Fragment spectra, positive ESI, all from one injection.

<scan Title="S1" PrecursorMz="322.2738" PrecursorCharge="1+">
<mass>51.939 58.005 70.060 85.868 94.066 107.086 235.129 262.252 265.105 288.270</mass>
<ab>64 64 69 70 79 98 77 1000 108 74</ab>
<assignment>"" "" "" "" "C6H8N+" "C8H11+" "" "C18H32N+ (loss of C2H4O2)" "" ""</assignment>
</scan>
Composition C20H36NO2+; not identified further. It comes off at 382 s.

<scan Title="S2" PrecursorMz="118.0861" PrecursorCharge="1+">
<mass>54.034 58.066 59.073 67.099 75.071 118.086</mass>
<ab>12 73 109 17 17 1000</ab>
<assignment>"C3H4N+ (loss of C2H8O2)" "C3H8N+ (loss of C2H4O2)" "" "" "" "C5H12NO2+ (precursor)"</assignment>
</scan>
Composition C5H12NO2+; not identified further. Likely class: Carboxylic acids and derivatives. It comes off at 704 s.

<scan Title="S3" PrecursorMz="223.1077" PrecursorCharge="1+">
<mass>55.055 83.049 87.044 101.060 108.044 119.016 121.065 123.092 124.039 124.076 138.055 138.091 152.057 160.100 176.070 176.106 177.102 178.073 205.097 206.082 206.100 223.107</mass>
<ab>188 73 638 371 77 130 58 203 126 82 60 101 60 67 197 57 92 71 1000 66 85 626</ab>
<assignment>"C4H7+ (loss of C7H8N2O3)" "C5H7O+ (loss of C6H8N2O2)" "C4H7O2+ (loss of C7H8N2O)" "C5H9O2+ (loss of C6H6N2O)" "C6H6NO+ (loss of C5H9NO2)" "" "C8H9O+ (loss of C3H6N2O2)" "C7H11N2+ (loss of C4H4O3)" "C6H6NO2+ (loss of C5H9NO)" "C7H10NO+ (loss of C4H5NO2)" "C7H8NO2+ (loss of C4H7NO)" "C8H12NO+ (loss of C3H3NO2)" "" "" "C10H10NO2+ (loss of CH5NO)" "" "C10H13N2O+ (loss of CH2O2)" "" "C11H13N2O2+ (loss of H2O)" "C11H12NO3+ (loss of NH3)" "" "C11H15N2O3+ (precursor)"</assignment>
</scan>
Composition C11H15N2O3+; not identified further. It comes off at 27 s.

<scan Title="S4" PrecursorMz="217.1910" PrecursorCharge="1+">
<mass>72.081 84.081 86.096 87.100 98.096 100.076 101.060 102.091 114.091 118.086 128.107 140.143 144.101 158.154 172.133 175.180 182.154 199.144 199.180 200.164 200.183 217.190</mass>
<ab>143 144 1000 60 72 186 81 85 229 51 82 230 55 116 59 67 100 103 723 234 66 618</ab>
<assignment>"C4H10N+ (loss of C7H15NO2)" "C5H10N+ (loss of C6H15NO2)" "C5H12N+ (loss of C6H13NO2)" "" "C6H12N+ (loss of C5H13NO2)" "C5H10NO+ (loss of C6H15NO)" "C5H9O2+ (loss of C6H16N2)" "C5H12NO+ (loss of C6H13NO)" "C6H12NO+ (loss of C5H13NO)" "C5H12NO2+ (loss of C6H13N)" "C7H14NO+ (loss of C4H11NO)" "C9H18N+ (loss of C2H7NO2)" "C7H14NO2+ (loss of C4H11N)" "C9H20NO+ (loss of C2H5NO)" "C9H18NO2+ (loss of C2H7N)" "C9H23N2O+ (loss of C2H2O)" "C11H20NO+ (loss of H2O + NH3)" "" "C11H23N2O+ (loss of H2O)" "C11H22NO2+ (loss of NH3)" "" "C11H25N2O2+ (precursor)"</assignment>
</scan>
C11H25N2O2+; most likely C11H24N2O2 as [M+H]+. No structure assigned. It comes off at 33 s.

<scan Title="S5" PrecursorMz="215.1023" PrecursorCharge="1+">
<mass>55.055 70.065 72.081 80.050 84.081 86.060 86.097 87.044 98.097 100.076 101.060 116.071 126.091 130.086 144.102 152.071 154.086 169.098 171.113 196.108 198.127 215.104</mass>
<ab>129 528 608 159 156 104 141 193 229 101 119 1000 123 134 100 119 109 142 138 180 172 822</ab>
<assignment>"C4H7+ (loss of C5H8N2O4)" "C4H8N+ (loss of C5H7NO4)" "C4H10N+ (loss of C5H5NO4)" "C5H6N+ (loss of C4H9NO4)" "C5H10N+ (loss of C4H5NO4)" "C4H8NO+ (loss of C5H7NO3)" "C5H12N+ (loss of C4H3NO4)" "C4H7O2+ (loss of C5H8N2O2)" "C6H12N+ (loss of C3H3NO4)" "C5H10NO+ (loss of C4H5NO3)" "C5H9O2+ (loss of C4H6N2O2)" "C5H10NO2+ (loss of C4H5NO2)" "C7H12NO+ (loss of C2H3NO3)" "C6H12NO2+ (loss of C3H3NO2)" "C7H14NO2+ (loss of C2HNO2)" "C8H10NO2+ (loss of CH5NO2)" "C8H12NO2+ (loss of CH3NO2)" "C8H13N2O2+ (loss of CH2O2)" "C8H15N2O2+ (loss of CO2)" "" "" "C9H15N2O4+ (precursor)"</assignment>
</scan>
C9H15N2O4+; most likely C9H14N2O4 as [M+H]+. No structure assigned. It comes off at 24 s.

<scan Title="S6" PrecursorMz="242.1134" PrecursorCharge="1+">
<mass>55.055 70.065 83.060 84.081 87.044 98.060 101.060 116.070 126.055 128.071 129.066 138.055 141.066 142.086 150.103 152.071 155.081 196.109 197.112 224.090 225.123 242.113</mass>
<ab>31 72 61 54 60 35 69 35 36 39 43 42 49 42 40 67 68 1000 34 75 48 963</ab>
<assignment>"" "C4H8N+ (loss of C6H8N2O4)" "C4H7N2+ (loss of C6H9NO4)" "C5H10N+ (loss of C5H6N2O4)" "C4H7O2+ (loss of C6H9N3O2)" "" "C5H9O2+ (loss of C5H7N3O2)" "" "" "" "C5H9N2O2+ (loss of C5H7NO2)" "C7H8NO2+ (loss of C3H8N2O2)" "C6H9N2O2+ (loss of C4H7NO2)" "C7H12NO2+ (loss of C3H4N2O2)" "" "C8H10NO2+ (loss of C2H6N2O2)" "C7H11N2O2+ (loss of C3H5NO2)" "C9H14N3O2+ (loss of CH2O2)" "" "" "" "C10H16N3O4+ (precursor)"</assignment>
</scan>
C10H16N3O4+; most likely C10H15N3O4 as [M+H]+. No structure assigned. It comes off at 22 s.
Candidates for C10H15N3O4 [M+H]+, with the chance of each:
- 0.06 CCC(NC(Cc1cnc[nH]1)C(=O)O)C(=O)O
- 0.03 2-imino-3-methylene-5-(carboxy-threoninyl)pyrrolidine, C=C1CC(C(=O)NC(C(=O)O)C(C)O)NC1=N
- 0.03 NC1CCC(=O)N2CCCC(C(=O)O)N2C1=O
- 0.88 none of these

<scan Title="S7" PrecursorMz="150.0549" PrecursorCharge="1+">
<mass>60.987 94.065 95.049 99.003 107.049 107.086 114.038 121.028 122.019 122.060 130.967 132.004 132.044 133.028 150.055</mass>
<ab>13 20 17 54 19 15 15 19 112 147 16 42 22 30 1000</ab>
<assignment>"" "C6H8N+ (loss of C2O2)" "C6H7O+ (loss of C2HNO)" "" "C7H7O+ (loss of HNCO)" "" "" "C7H5O2+ (loss of CH3N)" "" "C7H8NO+ (loss of CO)" "" "" "C8H6NO+ (loss of H2O)" "C8H5O2+ (loss of NH3)" "C8H8NO2+ (precursor)"</assignment>
</scan>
Composition C8H8NO2+; not identified further. It comes off at 38 s.

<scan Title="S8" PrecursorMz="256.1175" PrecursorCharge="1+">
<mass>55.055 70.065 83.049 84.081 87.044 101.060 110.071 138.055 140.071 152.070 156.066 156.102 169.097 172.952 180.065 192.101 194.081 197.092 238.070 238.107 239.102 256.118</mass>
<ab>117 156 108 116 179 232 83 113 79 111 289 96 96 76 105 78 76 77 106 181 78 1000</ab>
<assignment>"C4H7+" "C4H8N+ (loss of C8H10O5)" "C5H7O+ (loss of C7H11NO4)" "C5H10N+ (loss of C7H8O5)" "C4H7O2+ (loss of C8H11NO3)" "C5H9O2+ (loss of C7H9NO3)" "" "C7H8NO2+ (loss of C5H10O3)" "C7H10NO2+ (loss of C5H8O3)" "C8H10NO2+ (loss of C4H8O3)" "C7H10NO3+ (loss of C5H8O2)" "C8H14NO2+ (loss of C4H4O3)" "" "" "C9H10NO3+ (loss of C3H8O2)" "" "C10H12NO3+ (loss of C2H6O2)" "" "" "C12H16NO4+ (loss of H2O)" "" "C12H18NO5+ (precursor)"</assignment>
</scan>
C12H18NO5+; most likely C12H17NO5 as [M+H]+. No structure assigned. It comes off at 23 s.

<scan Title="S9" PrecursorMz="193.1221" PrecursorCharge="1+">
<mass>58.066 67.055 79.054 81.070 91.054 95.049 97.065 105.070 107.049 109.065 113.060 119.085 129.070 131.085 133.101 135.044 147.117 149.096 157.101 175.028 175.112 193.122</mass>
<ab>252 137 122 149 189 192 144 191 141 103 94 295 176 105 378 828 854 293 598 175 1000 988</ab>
<assignment>"" "C5H7+ (loss of C7H10O2)" "C6H7+ (loss of C6H10O2)" "C6H9+ (loss of C6H8O2)" "C7H7+ (loss of C5H10O2)" "C6H7O+ (loss of C6H10O)" "C6H9O+ (loss of C6H8O)" "C8H9+ (loss of C4H8O2)" "C7H7O+ (loss of C5H10O)" "C7H9O+ (loss of C5H8O)" "C6H9O2+ (loss of C6H8)" "C9H11+ (loss of C3H6O2)" "C10H9+ (loss of C2H8O2)" "C10H11+ (loss of C2H6O2)" "C10H13+ (loss of C2H4O2)" "C8H7O2+ (loss of C4H10)" "C11H15+ (loss of CH2O2)" "C10H13O+ (loss of C2H4O)" "C12H13+ (loss of 2 H2O)" "" "C12H15O+ (loss of H2O)" "C12H17O2+ (precursor)"</assignment>
</scan>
Composition C12H17O2+; not identified further. It comes off at 192 s.

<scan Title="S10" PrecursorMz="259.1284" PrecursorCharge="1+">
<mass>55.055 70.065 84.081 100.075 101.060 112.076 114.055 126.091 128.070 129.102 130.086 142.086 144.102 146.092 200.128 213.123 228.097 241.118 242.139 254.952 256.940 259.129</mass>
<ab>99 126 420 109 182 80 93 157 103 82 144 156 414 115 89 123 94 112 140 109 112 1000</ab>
<assignment>"C4H7+" "C4H8N+ (loss of C7H11NO5)" "C5H10N+ (loss of C6H9NO5)" "C5H10NO+ (loss of C6H9NO4)" "C5H9O2+ (loss of C6H10N2O3)" "C6H10NO+ (loss of C5H9NO4)" "C5H8NO2+ (loss of C6H11NO3)" "C7H12NO+ (loss of C4H7NO4)" "C6H10NO2+ (loss of C5H9NO3)" "C6H13N2O+ (loss of C5H6O4)" "C6H12NO2+ (loss of C5H7NO3)" "C7H12NO2+ (loss of C4H7NO3)" "C7H14NO2+ (loss of C4H5NO3)" "" "C10H18NO3+ (loss of CHNO2)" "C10H17N2O3+ (loss of CH2O2)" "" "C11H17N2O4+ (loss of H2O)" "" "" "" "C11H19N2O5+ (precursor)"</assignment>
</scan>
Ion formula probably C11H19N2O5+. It comes off at 24 s.

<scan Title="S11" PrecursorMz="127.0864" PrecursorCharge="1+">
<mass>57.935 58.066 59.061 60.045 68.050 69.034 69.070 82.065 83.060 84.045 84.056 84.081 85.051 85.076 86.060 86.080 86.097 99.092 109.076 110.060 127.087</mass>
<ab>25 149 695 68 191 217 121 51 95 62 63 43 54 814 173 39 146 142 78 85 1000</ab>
<assignment>"" "C3H8N+ (loss of C3H3NO)" "C2H7N2+ (loss of C4H4O)" "C2H6NO+ (loss of C4H5N)" "C4H6N+ (loss of C2H5NO)" "C4H5O+ (loss of C2H6N2)" "C5H9+ (loss of CH2N2O)" "C5H8N+ (loss of CH3NO)" "C4H7N2+ (loss of C2H4O)" "C4H6NO+ (loss of C2H5N)" "" "C5H10N+ (loss of HNCO)" "" "C4H9N2+ (loss of C2H2O)" "C4H8NO+ (loss of C2H3N)" "" "" "C5H11N2+ (loss of CO)" "C6H9N2+ (loss of H2O)" "C6H8NO+ (loss of NH3)" "C6H11N2O+ (precursor)"</assignment>
</scan>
Composition C6H11N2O+; not identified further. It comes off at 709 s.

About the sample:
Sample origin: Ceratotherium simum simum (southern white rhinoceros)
Mass spectrometer: Q Exactive
Study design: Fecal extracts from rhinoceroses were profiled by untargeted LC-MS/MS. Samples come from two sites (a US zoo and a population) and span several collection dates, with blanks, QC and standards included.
Extract: methanol-water (1:1)
Method: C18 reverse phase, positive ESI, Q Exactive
Setting: zoo
Health: healthy
Latitude and longitude as deposited: 32.88 N, 117.23 W
Material: feces
Sex: female
Data set: SD Zoo - Rhino fecal samples 2019
